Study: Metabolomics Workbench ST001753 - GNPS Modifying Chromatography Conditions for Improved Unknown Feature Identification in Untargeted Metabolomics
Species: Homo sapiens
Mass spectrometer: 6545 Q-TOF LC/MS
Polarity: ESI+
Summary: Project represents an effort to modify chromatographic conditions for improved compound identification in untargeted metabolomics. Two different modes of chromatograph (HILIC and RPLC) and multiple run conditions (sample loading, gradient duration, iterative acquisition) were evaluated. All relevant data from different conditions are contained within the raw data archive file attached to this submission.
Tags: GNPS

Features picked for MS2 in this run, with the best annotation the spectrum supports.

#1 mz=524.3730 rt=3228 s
strong (>30%): 104.1069 [C5H14NO+] 184.0728 [C5H15NO4P+] 524.3699 [precursor]
medium (5-30%): 86.0960 [C5H12N+] 506.3582 [C26H53NO6P+ (H2O lost)]
weak (<5%): 60.0810 124.9993 185.0758 341.3044
Lipid: LPC 18:0 (C26H54NO7P, [M+H]+).

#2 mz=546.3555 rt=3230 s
strong (>30%): 104.1070 [C5H14NO+] 487.2797 [C23H45NaO7P+ (C3H9N lost)] 546.3533 [precursor]
medium (5-30%): 86.0965 [C5H12N+] 146.9814 [C2H5NaO4P+] 488.2825
weak (<5%): 105.1104 341.3046 [C21H41O3+]
[M+Na]+ of LPC 18:0, C26H54NO7P; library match, given at the level the spectrum supports. The spectrum gives chain length, not branching or attachment site. Belongs to lysophosphatidylcholine.

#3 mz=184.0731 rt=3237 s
strong (>30%): 86.0968 [C5H12N+ (H3PO4 lost)] 124.9998 [C2H6O4P+ (C3H9N lost)]
medium (5-30%): 45.0342 [C2H5O+ (C3H10NO3P lost)] 60.0817 71.0734 98.9839 [H4O4P+ (C5H11N lost)] 104.1072 [C5H14NO+ (HPO3 lost)] 184.0731 [precursor]
weak (<5%): 80.9739 166.0625
Ion formula C5H15NO4P+; adduct and structure open.

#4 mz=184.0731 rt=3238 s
strong (>30%): 86.0969 [C5H12N+ (H3PO4 lost)] 124.9999 [C2H6O4P+ (C3H9N lost)]
medium (5-30%): 45.0346 60.0808 [C3H10N+ (C2H5O4P lost)] 71.0736 98.9842 [H4O4P+ (C5H11N lost)] 166.0627 [C5H13NO3P+ (H2O lost)] 184.0736 [precursor]
weak (<5%): 45.0576 80.9740 84.0821 104.1073
Ion formula C5H15NO4P+; adduct and structure open.

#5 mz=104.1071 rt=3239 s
strong (>30%): 45.0343 [C2H5O+ (C3H9N lost)] 58.0652 [C3H8N+ dimethyliminium] 60.0808 [C3H10N+ protonated trimethylamine] 104.1065 [precursor]
medium (5-30%): 44.0497 [C2H6N+ (C3H8O lost)] 45.0570 59.0734
weak (<5%): 42.0327 43.0185 [C2H3O+ (C3H11N lost)] 77.0379
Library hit: Choline; C5H14NO; [M]+; C[N+](C)(C)CCO.

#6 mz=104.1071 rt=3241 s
strong (>30%): 45.0339 [C2H5O+ (C3H9N lost)] 58.0655 [C3H8N+ dimethyliminium] 60.0811 [C3H10N+ protonated trimethylamine] 104.1071 [precursor]
medium (5-30%): 44.0488 [C2H6N+ (C3H8O lost)] 45.0579 59.0738
Choline, C5H14NO, [M]+, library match (level 2). SMILES C[N+](C)(C)CCO. Compound class: Organic nitrogen compounds / Organonitrogen compounds.

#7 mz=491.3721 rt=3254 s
strong (>30%): 437.3422 [C30H45O2+ (3 H2O lost)] 473.3600 [C30H49O4+ (H2O lost)] 491.3699 [precursor]
medium (5-30%): 43.0544 [C3H7+] 67.0536 [C5H7+] 69.0698 [C5H9+] 81.0695 [C6H9+] 95.0853 [C7H11+] 97.1005 [C7H13+] 109.1000 [C8H13+] 119.0851 [C9H11+] 163.1471 [C12H19+] 175.1481 [C13H19+] 187.1476 [C14H19+] 189.1640 [C14H21+] 211.0927 263.1978 327.2310 331.2604 357.2769 [C24H37O2+ (C6H14O3 lost)] 375.3227 391.2812 403.3526 413.3405 [C28H45O2+ (C2H6O3 lost)] 419.3325 427.3581 [C29H47O2+ (CH2O2 + H2O lost)] 431.3488 455.3496 [C30H47O3+ (2 H2O lost)]
Ion formula C30H51O5+; adduct and structure open.

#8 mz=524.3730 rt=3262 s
strong (>30%): 104.1071 [C5H14NO+] 184.0728 [C5H15NO4P+] 524.3713 [precursor]
medium (5-30%): 86.0962 [C5H12N+] 506.3597 [C26H53NO6P+ (H2O lost)]
weak (<5%): 60.0809 105.1102 124.9994 185.0764 258.1084 341.3039 507.3628
Level 3: LPC 18:0 | C26H54NO7P | [M+H]+.

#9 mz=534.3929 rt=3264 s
strong (>30%): 104.1071 [C5H14NO+] 534.3909 [precursor]
medium (5-30%): 86.0965 [C5H12N+] 184.0725 [C5H15NO4P+] 339.2494
weak (<5%): 60.0813 105.1103 124.9994
Ion formula C28H57NO6P+; adduct and structure open. Likely class: Glycerophospholipids.

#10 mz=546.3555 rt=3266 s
strong (>30%): 104.1069 [C5H14NO+] 487.2783 [C23H45NaO7P+ (C3H9N lost)] 546.3526 [precursor]
medium (5-30%): 86.0962 [C5H12N+] 146.9809 [C2H5NaO4P+] 488.2828
weak (<5%): 105.1103 184.0723 341.3037 [C21H41O3+]
[M+Na]+ of LPC 18:0, C26H54NO7P; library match, given at the level the spectrum supports. Belongs to lysophosphatidylcholine.

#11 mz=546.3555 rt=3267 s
strong (>30%): 104.1069 [C5H14NO+] 487.2788 [C23H45NaO7P+ (C3H9N lost)] 546.3522 [precursor]
medium (5-30%): 86.0961 [C5H12N+] 146.9810 [C2H5NaO4P+] 488.2812
weak (<5%): 60.0808 105.1097 184.0721 341.3034 [C21H41O3+]
LPC 18:0, C26H54NO7P, [M+Na]+ (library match). Branching and the place of the chain on the backbone are not determined. Class: lysophosphatidylcholine.

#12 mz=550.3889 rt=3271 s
strong (>30%): 104.1070 [C5H14NO+] 184.0727 [C5H15NO4P+] 550.3863 [precursor]
medium (5-30%): 532.3750 [C28H55NO6P+ (H2O lost)]
weak (<5%): 60.0811 86.0964 [C5H12N+] 105.1105 124.9995 185.0758 258.1089 367.3191 533.3775
Lipid: LPC 20:1 (C28H56NO7P, [M+H]+).

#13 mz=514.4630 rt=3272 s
strong (>30%): 86.0964 [C5H12N+] 165.0903 [C10H13O2+]
medium (5-30%): 514.4606 [precursor]
weak (<5%): 69.0694 87.0996 137.0974 166.0921 179.1055 429.3686
Ion formula C34H60NO2+; adduct and structure open.

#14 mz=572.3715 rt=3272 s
strong (>30%): 104.1069 [C5H14NO+] 513.2950 [C25H47NaO7P+ (C3H9N lost)] 572.3687 [precursor]
medium (5-30%): 86.0963 [C5H12N+]
weak (<5%): 105.1101 146.9811 367.3192 514.2977
Likely formula C28H56NO7P ([M+Na]+, ion C28H56NNaO7P+). Likely class: Glycerophospholipids.

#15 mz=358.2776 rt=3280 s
strong (>30%): 254.2831 [C17H36N+ (C3H4O2S lost)] 312.2716 [C19H38NS+ (CH2O2 lost)] 358.2764 [precursor]
medium (5-30%): 55.0182 [C3H3O+] 57.0700 [C4H9+] 67.0540 [C5H7+] 69.0695 [C5H9+] 76.0213 [C2H6NS+] 81.0697 [C6H9+] 83.0855 [C6H11+] 87.0258 [C4H7S+] 95.0854 [C7H11+] 97.1008 [C7H13+] 101.0418 [C5H9S+] 109.1004 [C8H13+] 111.1161 [C8H15+] 116.0525 [C5H10NS+] 123.1168 [C9H15+] 145.0316 [C6H9O2S+] 269.2283 [C17H33S+ (C3H7NO2 lost)] 341.2489 [C20H37O2S+ (NH3 lost)]
weak (<5%): 43.0543 [C3H7+] 55.0545 [C4H7+] 58.9953 [C2H3S+] 71.0849 [C5H11+] 85.1010 [C6H13+] 105.0000 [C3H5O2S+] 115.0575 [C6H11S+]
Likely formula C20H39NO2S ([M+H]+, ion C20H40NO2S+).
Ranked candidates for C20H39NO2S [M+H]+: CCCCCCCCCCCCCCCCC1NC(C(=O)O)CS1 (in silico): 0.23 | something else: 0.77

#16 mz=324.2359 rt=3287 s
strong (>30%): 112.0759 [C6H10NO+] 146.0631 [C6H12NOS+ (C13H22 lost)]
medium (5-30%): 69.0701 [C5H9+] 83.0859 [C6H11+] 109.1013 [C8H13+] 123.1167 [C9H15+] 324.2348 [precursor]
weak (<5%): 84.0810 95.0856 [C7H11+] 179.1789 186.0940
Tentative composition C19H34NOS+.

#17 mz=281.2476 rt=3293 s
strong (>30%): 43.0547 [C3H7+] 55.0545 [C4H7+] 57.0701 [C4H9+] 67.0544 [C5H7+] 69.0699 [C5H9+] 71.0856 [C5H11+] 81.0698 [C6H9+] 83.0856 [C6H11+ (C12H22O2 lost)] 95.0855 [C7H11+ (C11H22O2 lost)] 97.1008 [C7H13+ (C11H20O2 lost)] 109.1013 [C8H13+ (C10H20O2 lost)]
medium (5-30%): 41.0390 [C3H5+] 71.0493 [C4H7O+] 79.0541 [C6H7+] 85.1011 [C6H13+ (C12H20O2 lost)] 91.0541 [C7H7+ (C11H26O2 lost)] 93.0697 [C7H9+ (C11H24O2 lost)] 97.0643 [C6H9O+ (C12H24O lost)] 105.0698 [C8H9+ (C10H24O2 lost)] 107.0851 [C8H11+ (C10H22O2 lost)] 111.1169 [C8H15+ (C10H18O2 lost)] 119.0855 [C9H11+ (C9H22O2 lost)] 121.1009 [C9H13+ (C9H20O2 lost)] 123.1163 [C9H15+ (C9H18O2 lost)] 133.1008 [C10H13+ (C8H20O2 lost)] 137.1311 147.1159 [C11H15+ (C7H18O2 lost)] 149.1319 [C11H17+ (C7H16O2 lost)]
Ion formula C18H33O2+; adduct and structure open. Likely class: Fatty Acyls.
Ranked candidates for C18H34O3 [M+H-H2O]+: 10-Oxooctadecanoic acid, CCCCCCCCC(=O)CCCCCCCCC(=O)O: 0.30 | FA 18:1+1O, CCCCCCCCC1OC1CCCCCCCC(=O)O: 0.03 | something else: 0.67

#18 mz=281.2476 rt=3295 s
strong (>30%): 55.0545 [C4H7+] 57.0702 [C4H9+] 67.0546 [C5H7+] 69.0699 [C5H9+] 71.0857 [C5H11+] 81.0702 [C6H9+] 83.0859 [C6H11+ (C12H22O2 lost)] 95.0856 [C7H11+ (C11H22O2 lost)] 97.1013 [C7H13+ (C11H20O2 lost)] 109.1016 [C8H13+ (C10H20O2 lost)]
medium (5-30%): 41.0392 [C3H5+] 43.0548 [C3H7+] 79.0542 [C6H7+] 85.1009 [C6H13+ (C12H20O2 lost)] 91.0538 [C7H7+ (C11H26O2 lost)] 93.0699 [C7H9+ (C11H24O2 lost)] 105.0697 [C8H9+ (C10H24O2 lost)] 107.0856 [C8H11+ (C10H22O2 lost)] 111.1163 [C8H15+ (C10H18O2 lost)] 119.0849 [C9H11+ (C9H22O2 lost)] 121.1006 [C9H13+ (C9H20O2 lost)] 123.1164 [C9H15+ (C9H18O2 lost)] 133.1012 [C10H13+ (C8H20O2 lost)] 135.1166 [C10H15+ (C8H18O2 lost)] 147.1166 [C11H15+ (C7H18O2 lost)] 161.1314 165.1282 245.2242
Ion formula C18H33O2+; adduct and structure open. Likely class: Fatty Acyls.
Ranked candidates for C18H34O3 [M+H-H2O]+: 10-Oxooctadecanoic acid, CCCCCCCCC(=O)CCCCCCCCC(=O)O: 0.30 | FA 18:1+1O, CCCCCCCCC1OC1CCCCCCCC(=O)O: 0.03 | something else: 0.67

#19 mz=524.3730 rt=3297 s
strong (>30%): 104.1068 [C5H14NO+] 184.0725 [C5H15NO4P+] 524.3702 [precursor]
medium (5-30%): 86.0963 [C5H12N+] 506.3584 [C26H53NO6P+ (H2O lost)]
weak (<5%): 60.0812 105.1097 124.9988 185.0753 258.1096 341.3037 507.3592
Lipid: LPC 18:0 (C26H54NO7P, [M+H]+).

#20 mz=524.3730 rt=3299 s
strong (>30%): 104.1072 [C5H14NO+] 184.0727 [C5H15NO4P+] 524.3704 [precursor]
medium (5-30%): 86.0964 [C5H12N+] 506.3584 [C26H53NO6P+ (H2O lost)]
weak (<5%): 60.0813 105.1098 258.1096 341.3044 507.3644
[M+H]+ of LPC 18:0, C26H54NO7P (rule-based lipid annotation). Branching and the place of the chain on the backbone are not determined.

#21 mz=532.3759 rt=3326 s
strong (>30%): 104.1072 [C5H14NO+] 473.3000 [C23H47NaO6P+ (C3H9N lost)] 532.3737 [precursor]
medium (5-30%): 86.0966 [C5H12N+] 474.3026
weak (<5%): 105.1102 146.9810 [C2H5NaO4P+]
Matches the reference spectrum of LPC O-18:0: C26H56NO6P, ion [M+Na]+. Compound class: ether lysophosphatidylcholine.

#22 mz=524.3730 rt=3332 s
strong (>30%): 104.1070 [C5H14NO+] 184.0729 [C5H15NO4P+] 524.3702 [precursor]
medium (5-30%): 86.0966 [C5H12N+] 506.3592 [C26H53NO6P+ (H2O lost)]
weak (<5%): 57.0697 60.0812 71.0849 85.0283 86.0595 105.1102 124.9990 185.0777 258.1096 341.3055 507.3654
LPC 18:0, C26H54NO7P, [M+H]+; lysophosphatidylcholine by its class-specific fragments.
